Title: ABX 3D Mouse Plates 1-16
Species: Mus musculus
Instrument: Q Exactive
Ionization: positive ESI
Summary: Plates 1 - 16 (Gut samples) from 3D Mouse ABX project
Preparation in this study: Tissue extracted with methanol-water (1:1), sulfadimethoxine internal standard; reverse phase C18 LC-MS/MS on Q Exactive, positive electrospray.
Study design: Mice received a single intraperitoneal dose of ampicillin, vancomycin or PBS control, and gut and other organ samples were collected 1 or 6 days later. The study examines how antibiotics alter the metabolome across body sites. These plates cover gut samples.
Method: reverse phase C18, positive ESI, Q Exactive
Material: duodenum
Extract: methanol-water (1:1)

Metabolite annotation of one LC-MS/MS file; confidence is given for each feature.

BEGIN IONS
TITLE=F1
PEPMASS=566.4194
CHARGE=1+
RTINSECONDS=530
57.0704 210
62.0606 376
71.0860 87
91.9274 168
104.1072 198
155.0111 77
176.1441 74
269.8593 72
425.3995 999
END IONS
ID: [M+H]+ of LPE 24:0, C29H60NO7P (rule-based lipid annotation).
Peak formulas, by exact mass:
  57.0704 C4H9+
  62.0606 C2H8NO+
  71.0860 C5H11+
  155.0111 C3H8O5P+
  176.1441 C12H18N+
  425.3995 C27H53O3+

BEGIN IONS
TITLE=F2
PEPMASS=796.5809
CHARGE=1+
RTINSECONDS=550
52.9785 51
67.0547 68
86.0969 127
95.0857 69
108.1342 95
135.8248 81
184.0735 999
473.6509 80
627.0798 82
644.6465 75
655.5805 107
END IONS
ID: Formula only (level 4): ion C45H83NO8P+; adduct uncertain.
Peak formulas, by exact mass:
  67.0547 C5H7+
  86.0969 C5H12N+
  95.0857 C7H11+
  184.0735 C5H15NO4P+
  655.5805 C40H80O4P+

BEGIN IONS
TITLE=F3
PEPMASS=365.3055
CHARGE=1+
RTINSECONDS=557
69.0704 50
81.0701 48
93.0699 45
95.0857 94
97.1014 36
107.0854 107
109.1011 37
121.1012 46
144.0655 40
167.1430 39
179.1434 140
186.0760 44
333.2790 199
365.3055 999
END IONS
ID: Composition C23H41O3+; not identified further. (p = 1.00).
Peak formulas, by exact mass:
  69.0704 C5H9+
  81.0701 C6H9+
  93.0699 C7H9+
  95.0857 C7H11+
  97.1014 C7H13+
  107.0854 C8H11+
  109.1011 C8H13+
  121.1012 C9H13+
  167.1430 C11H19O+
  179.1434 C12H19O+
  333.2790 C22H37O2+ (CH4O lost)
  365.3055 precursor

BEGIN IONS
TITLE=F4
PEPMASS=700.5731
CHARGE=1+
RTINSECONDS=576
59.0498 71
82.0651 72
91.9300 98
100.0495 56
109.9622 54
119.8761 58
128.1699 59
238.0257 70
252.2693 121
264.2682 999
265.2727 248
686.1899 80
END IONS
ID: Fragments are those of a hexosylceramide. Mass fits HexCer 18:1;O2/16:0, C40H77NO8, as [M+H]+.
Peak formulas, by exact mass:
  59.0498 C3H7O+
  82.0651 C5H8N+
  252.2693 C17H34N+
  264.2682 C18H34N+

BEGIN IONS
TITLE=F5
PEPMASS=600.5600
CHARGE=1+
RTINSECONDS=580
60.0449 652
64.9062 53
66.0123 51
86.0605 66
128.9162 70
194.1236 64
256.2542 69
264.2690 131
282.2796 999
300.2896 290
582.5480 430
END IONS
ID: Ion C36H74NO5+, likely [M+H]+ of C36H73NO5; structure open. Likely class: Sphingolipids. (p = 0.97).
Peak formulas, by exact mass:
  60.0449 C2H6NO+
  86.0605 C4H8NO+
  264.2690 C18H34N+
  282.2796 C18H36NO+
  300.2896 C18H38NO2+
  582.5480 C36H72NO4+ (H2O lost)

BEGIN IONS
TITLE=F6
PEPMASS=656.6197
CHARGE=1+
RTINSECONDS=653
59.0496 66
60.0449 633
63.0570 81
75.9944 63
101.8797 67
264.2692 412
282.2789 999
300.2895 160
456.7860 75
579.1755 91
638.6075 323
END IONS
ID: Ion C40H82NO5+, likely [M+H]+ of C40H81NO5; structure open. Likely class: Sphingolipids. (p = 0.96).
Peak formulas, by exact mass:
  59.0496 C3H7O+
  60.0449 C2H6NO+
  264.2692 C18H34N+
  282.2789 C18H36NO+
  300.2895 C18H38NO2+
  638.6075 C40H80NO4+ (H2O lost)

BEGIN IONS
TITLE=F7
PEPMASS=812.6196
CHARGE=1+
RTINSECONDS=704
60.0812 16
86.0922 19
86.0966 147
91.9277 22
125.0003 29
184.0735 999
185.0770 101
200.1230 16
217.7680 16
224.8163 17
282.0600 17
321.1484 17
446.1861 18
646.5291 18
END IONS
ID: PC 38:3, C46H86NO8P, [M+H]+; phosphatidylcholine by its class-specific fragments.
Peak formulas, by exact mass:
  86.0966 C5H12N+
  184.0735 C5H15NO4P+
